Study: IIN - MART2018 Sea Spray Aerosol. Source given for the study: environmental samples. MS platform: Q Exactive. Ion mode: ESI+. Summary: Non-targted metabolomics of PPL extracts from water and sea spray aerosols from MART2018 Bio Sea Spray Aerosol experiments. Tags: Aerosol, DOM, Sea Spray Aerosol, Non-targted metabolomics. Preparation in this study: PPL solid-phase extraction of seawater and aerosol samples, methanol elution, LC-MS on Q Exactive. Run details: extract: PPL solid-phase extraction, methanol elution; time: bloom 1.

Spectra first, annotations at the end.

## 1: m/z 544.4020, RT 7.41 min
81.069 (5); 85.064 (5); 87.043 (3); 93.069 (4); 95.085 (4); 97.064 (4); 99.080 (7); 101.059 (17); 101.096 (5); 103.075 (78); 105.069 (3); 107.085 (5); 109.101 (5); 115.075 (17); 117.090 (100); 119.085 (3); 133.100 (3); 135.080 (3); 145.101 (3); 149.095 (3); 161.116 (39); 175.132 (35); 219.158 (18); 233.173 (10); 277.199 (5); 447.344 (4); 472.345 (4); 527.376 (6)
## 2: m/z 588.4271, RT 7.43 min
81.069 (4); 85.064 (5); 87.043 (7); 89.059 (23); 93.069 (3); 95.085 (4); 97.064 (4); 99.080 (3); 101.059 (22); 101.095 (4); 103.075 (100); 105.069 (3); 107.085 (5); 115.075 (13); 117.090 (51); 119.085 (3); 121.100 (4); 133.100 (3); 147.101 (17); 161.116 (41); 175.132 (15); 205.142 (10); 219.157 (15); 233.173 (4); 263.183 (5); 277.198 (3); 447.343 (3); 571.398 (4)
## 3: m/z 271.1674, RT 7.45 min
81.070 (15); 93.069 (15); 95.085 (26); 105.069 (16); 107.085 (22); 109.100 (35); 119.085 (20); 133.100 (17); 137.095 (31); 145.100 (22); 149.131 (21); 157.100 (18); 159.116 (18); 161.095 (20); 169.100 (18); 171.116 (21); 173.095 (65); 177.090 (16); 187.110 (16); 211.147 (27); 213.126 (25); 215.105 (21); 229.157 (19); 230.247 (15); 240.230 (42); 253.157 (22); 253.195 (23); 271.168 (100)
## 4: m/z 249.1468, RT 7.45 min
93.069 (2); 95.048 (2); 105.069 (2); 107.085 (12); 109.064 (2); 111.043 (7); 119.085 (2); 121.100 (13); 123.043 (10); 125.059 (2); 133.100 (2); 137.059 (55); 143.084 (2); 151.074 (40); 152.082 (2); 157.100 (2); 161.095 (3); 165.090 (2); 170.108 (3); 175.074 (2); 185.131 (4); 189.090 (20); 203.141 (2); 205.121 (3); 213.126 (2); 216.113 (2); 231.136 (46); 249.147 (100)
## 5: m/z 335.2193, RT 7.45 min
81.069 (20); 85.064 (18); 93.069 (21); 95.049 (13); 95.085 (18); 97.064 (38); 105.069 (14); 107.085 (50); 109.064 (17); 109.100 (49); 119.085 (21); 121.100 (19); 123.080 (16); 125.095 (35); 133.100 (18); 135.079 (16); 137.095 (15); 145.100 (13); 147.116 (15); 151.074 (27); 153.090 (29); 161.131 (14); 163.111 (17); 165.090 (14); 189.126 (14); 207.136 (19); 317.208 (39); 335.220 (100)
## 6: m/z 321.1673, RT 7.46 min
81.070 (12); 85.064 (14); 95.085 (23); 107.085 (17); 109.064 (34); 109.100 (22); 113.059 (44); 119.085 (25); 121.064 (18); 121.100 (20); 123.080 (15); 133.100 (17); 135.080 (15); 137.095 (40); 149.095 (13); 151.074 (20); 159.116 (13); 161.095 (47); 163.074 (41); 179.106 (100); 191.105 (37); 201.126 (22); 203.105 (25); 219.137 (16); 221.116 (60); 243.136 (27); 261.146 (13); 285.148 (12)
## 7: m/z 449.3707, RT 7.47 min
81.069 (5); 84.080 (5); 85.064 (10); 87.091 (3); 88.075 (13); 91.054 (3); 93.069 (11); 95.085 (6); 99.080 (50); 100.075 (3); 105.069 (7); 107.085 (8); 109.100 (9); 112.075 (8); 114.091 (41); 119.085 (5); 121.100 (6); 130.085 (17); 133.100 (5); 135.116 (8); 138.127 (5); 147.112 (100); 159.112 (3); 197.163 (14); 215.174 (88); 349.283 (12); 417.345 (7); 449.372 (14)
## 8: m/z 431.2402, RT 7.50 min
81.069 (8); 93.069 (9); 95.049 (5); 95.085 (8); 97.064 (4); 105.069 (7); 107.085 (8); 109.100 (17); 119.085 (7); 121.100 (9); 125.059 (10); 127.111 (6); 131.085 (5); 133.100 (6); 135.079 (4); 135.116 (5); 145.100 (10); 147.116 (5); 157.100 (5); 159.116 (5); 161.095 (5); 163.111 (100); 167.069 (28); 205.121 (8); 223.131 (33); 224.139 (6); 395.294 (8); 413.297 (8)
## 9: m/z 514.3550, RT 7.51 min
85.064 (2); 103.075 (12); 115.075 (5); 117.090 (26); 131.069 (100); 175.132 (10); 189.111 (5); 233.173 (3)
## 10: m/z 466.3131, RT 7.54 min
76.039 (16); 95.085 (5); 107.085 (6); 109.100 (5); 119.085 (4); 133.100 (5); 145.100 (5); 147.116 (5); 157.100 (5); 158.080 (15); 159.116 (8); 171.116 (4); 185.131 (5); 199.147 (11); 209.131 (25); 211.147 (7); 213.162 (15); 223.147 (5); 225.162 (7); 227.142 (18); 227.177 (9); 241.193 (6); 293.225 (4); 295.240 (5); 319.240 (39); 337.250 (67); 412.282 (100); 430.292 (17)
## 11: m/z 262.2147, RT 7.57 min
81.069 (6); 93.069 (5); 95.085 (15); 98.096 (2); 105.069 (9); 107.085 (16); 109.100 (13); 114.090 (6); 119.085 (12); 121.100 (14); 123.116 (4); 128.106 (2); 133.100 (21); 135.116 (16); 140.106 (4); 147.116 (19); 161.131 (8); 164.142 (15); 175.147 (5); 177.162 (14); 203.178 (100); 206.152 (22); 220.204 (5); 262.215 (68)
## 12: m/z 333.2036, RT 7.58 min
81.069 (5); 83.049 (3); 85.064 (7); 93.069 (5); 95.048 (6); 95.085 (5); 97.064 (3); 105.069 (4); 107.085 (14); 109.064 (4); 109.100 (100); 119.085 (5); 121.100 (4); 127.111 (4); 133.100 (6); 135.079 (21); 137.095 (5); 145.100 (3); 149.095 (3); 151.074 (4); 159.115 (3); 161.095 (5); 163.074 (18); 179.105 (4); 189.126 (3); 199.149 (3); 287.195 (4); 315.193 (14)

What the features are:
1 (544.4020): Likely formula C26H54O10 ([M+NH4]+, ion C26H58NO10+).
Peak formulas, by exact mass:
81.069: C6H9+
85.064: C5H9O+
93.069: C7H9+
97.064: C6H9O+
99.080: C6H11O+
101.059: C5H9O2+
101.096: C6H13O+
103.075: C5H11O2+
107.085: C8H11+
109.101: C8H13+
115.075: C6H11O2+
117.090: C6H13O2+
161.116: C8H17O3+
175.132: C9H19O3+
219.158: C11H23O4+
233.173: C12H25O4+
277.199: C14H29O5+
527.376: C26H55O10+
Ranked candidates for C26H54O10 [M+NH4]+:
CC(O)COC(C)COC(C)COC(C)COC(C)COC(C)COC(C)COC(C)COCCO (in silico) (15%)
CCOCC(O)COC(C)COC(C)COC(C)COC(C)COC(C)COC(C)COC(C)CO (5%)
CC(CO)OCC(C)OCC(C)OCC(C)OCC(C)OCC(C)OCC(C)OCC(C)OCCO (in silico) (5%)
not listed (75%)
2 (588.4271): Likely formula C28H58O11 ([M+NH4]+, ion C28H62NO11+).
Peak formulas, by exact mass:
85.064: C5H9O+
87.043: C4H7O2+
89.059: C4H9O2+
97.064: C6H9O+
101.059: C5H9O2+
101.095: C6H13O+
103.075: C5H11O2+
107.085: C8H11+
115.075: C6H11O2+
117.090: C6H13O2+
147.101: C7H15O3+
161.116: C8H17O3+
175.132: C9H19O3+
205.142: C10H21O4+
219.157: C11H23O4+
233.173: C12H25O4+
263.183: C13H27O5+
3 (271.1674): The ion is C18H23O2+.
Peak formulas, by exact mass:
81.070: C6H9+
93.069: C7H9+
95.085: C7H11+
105.069: C8H9+
107.085: C8H11+
109.100: C8H13+
119.085: C9H11+
133.100: C10H13+
137.095: C9H13O+
145.100: C11H13+
149.131: C11H17+
157.100: C12H13+
159.116: C12H15+
161.095: C11H13O+
169.100: C13H13+
171.116: C13H15+
173.095: C12H13O+
177.090: C11H13O2+
187.110: C13H15O+
211.147: C16H19+
213.126: C15H17O+
215.105: C14H15O2+
229.157: C16H21O+
253.157: C18H21O+
271.168: C18H23O2+ (precursor)
4 (249.1468): Likely formula C15H20O3 ([M+H]+, ion C15H21O3+).
Peak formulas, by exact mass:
107.085: C8H11+
109.064: C7H9O+
111.043: C6H7O2+
119.085: C9H11+
121.100: C9H13+
123.043: C7H7O2+
133.100: C10H13+
137.059: C8H9O2+
143.084: C11H11+
151.074: C9H11O2+
157.100: C12H13+
161.095: C11H13O+
185.131: C14H17+
189.090: C12H13O2+
205.121: C13H17O2+
231.136: C15H19O2+
249.147: C15H21O3+ (precursor)
5 (335.2193): The ion is C20H31O4+.
Peak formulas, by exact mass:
81.069: C6H9+
85.064: C5H9O+
93.069: C7H9+
95.049: C6H7O+
95.085: C7H11+
97.064: C6H9O+
105.069: C8H9+
107.085: C8H11+
109.064: C7H9O+
109.100: C8H13+
119.085: C9H11+
121.100: C9H13+
123.080: C8H11O+
125.095: C8H13O+
133.100: C10H13+
135.079: C9H11O+
137.095: C9H13O+
145.100: C11H13+
147.116: C11H15+
151.074: C9H11O2+
153.090: C9H13O2+
161.131: C12H17+
163.111: C11H15O+
165.090: C10H13O2+
189.126: C13H17O+
207.136: C13H19O2+
317.208: C20H29O3+
335.220: C20H31O4+ (precursor)
6 (321.1673): Likely formula C18H24O5 ([M+H]+, ion C18H25O5+).
Peak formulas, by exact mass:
81.070: C6H9+
85.064: C5H9O+
95.085: C7H11+
107.085: C8H11+
109.064: C7H9O+
109.100: C8H13+
113.059: C6H9O2+
119.085: C9H11+
121.064: C8H9O+
121.100: C9H13+
123.080: C8H11O+
133.100: C10H13+
135.080: C9H11O+
137.095: C9H13O+
149.095: C10H13O+
151.074: C9H11O2+
159.116: C12H15+
161.095: C11H13O+
163.074: C10H11O2+
179.106: C11H15O2+
191.105: C12H15O2+
201.126: C14H17O+
203.105: C13H15O2+
219.137: C14H19O2+
221.116: C13H17O3+
243.136: C16H19O2+
261.146: C16H21O3+
7 (449.3707): The ion is C27H49N2O3+.
Peak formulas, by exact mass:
81.069: C6H9+
84.080: C5H10N+
85.064: C5H9O+
88.075: C4H10NO+
93.069: C7H9+
95.085: C7H11+
99.080: C6H11O+
105.069: C8H9+
107.085: C8H11+
109.100: C8H13+
112.075: C6H10NO+
114.091: C6H12NO+
119.085: C9H11+
121.100: C9H13+
130.085: C6H12NO2+
133.100: C10H13+
135.116: C10H15+
138.127: C9H16N+
147.112: C6H15N2O2+
197.163: C11H21N2O+
215.174: C11H23N2O2+
349.283: C21H37N2O2+
417.345: C26H45N2O2+
449.372: C27H49N2O3+ (precursor)
8 (431.2402): The ion is C25H35O6+.
Peak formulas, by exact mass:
81.069: C6H9+
93.069: C7H9+
95.049: C6H7O+
95.085: C7H11+
97.064: C6H9O+
105.069: C8H9+
107.085: C8H11+
109.100: C8H13+
119.085: C9H11+
121.100: C9H13+
125.059: C7H9O2+
127.111: C8H15O+
131.085: C10H11+
133.100: C10H13+
135.079: C9H11O+
135.116: C10H15+
145.100: C11H13+
147.116: C11H15+
157.100: C12H13+
159.116: C12H15+
161.095: C11H13O+
163.111: C11H15O+
167.069: C9H11O3+
205.121: C13H17O2+
223.131: C13H19O3+
9 (514.3550): Likely formula C24H48O10 ([M+NH4]+, ion C24H52NO10+).
Peak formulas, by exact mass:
103.075: C5H11O2+
115.075: C6H11O2+
117.090: C6H13O2+
131.069: C6H11O3+
175.132: C9H19O3+
189.111: C9H17O4+
Ranked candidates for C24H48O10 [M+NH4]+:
CC(O)COC(C)COC(C)COC(C)COC(C)COC(C)COC(C)COC(C)C(=O)O (in silico) (13%)
CC(O)COC(C)COC(C)COC(C)COC(C)COC(C)COC(C)COCCC(=O)O (10%)
CC(O)COC(C)COC(C)COC(C)C(=O)OC(C)COC(C)COC(C)COC(C)CO (4%)
not listed (73%)
10 (466.3131): [M+H]+, C26H43NO6, CC(CCC(=O)NCC(=O)O)C1CCC2C3C(O)CC4CC(O)CCC4(C)C3CC(O)C12C, glycocholic acid [level 2].
Peak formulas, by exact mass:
76.039: C2H6NO2+
95.085: C7H11+
107.085: C8H11+
109.100: C8H13+
119.085: C9H11+
133.100: C10H13+
145.100: C11H13+
147.116: C11H15+
157.100: C12H13+
158.080: C7H12NO3+ from *C(C)CCC(=O)NCC(=O)O
159.116: C12H15+
171.116: C13H15+
185.131: C14H17+
199.147: C15H19+
209.131: C16H17+
211.147: C16H19+
213.162: C16H21+
223.147: C17H19+
225.162: C17H21+
227.142: C16H19O+
227.177: C17H23+
241.193: C18H25+
319.240: C24H31+
337.250: C24H33O+
412.282: C26H38NO3+
430.292: C26H40NO4+
11 (262.2147): The ion is C17H28NO+.
Peak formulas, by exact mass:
81.069: C6H9+
93.069: C7H9+
95.085: C7H11+
105.069: C8H9+
107.085: C8H11+
109.100: C8H13+
114.090: C6H12NO+
119.085: C9H11+
121.100: C9H13+
123.116: C9H15+
133.100: C10H13+
135.116: C10H15+
140.106: C8H14NO+
147.116: C11H15+
161.131: C12H17+
164.142: C11H18N+
175.147: C13H19+
177.162: C13H21+
203.178: C15H23+
206.152: C13H20NO+
220.204: C15H26N+
262.215: C17H28NO+ (precursor)
12 (333.2036): The ion is C20H29O4+.
Peak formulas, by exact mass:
81.069: C6H9+
85.064: C5H9O+
93.069: C7H9+
95.048: C6H7O+
95.085: C7H11+
107.085: C8H11+
109.064: C7H9O+
109.100: C8H13+
119.085: C9H11+
121.100: C9H13+
133.100: C10H13+
135.079: C9H11O+
137.095: C9H13O+
161.095: C11H13O+
163.074: C10H11O2+
179.105: C11H15O2+
315.193: C20H27O3+
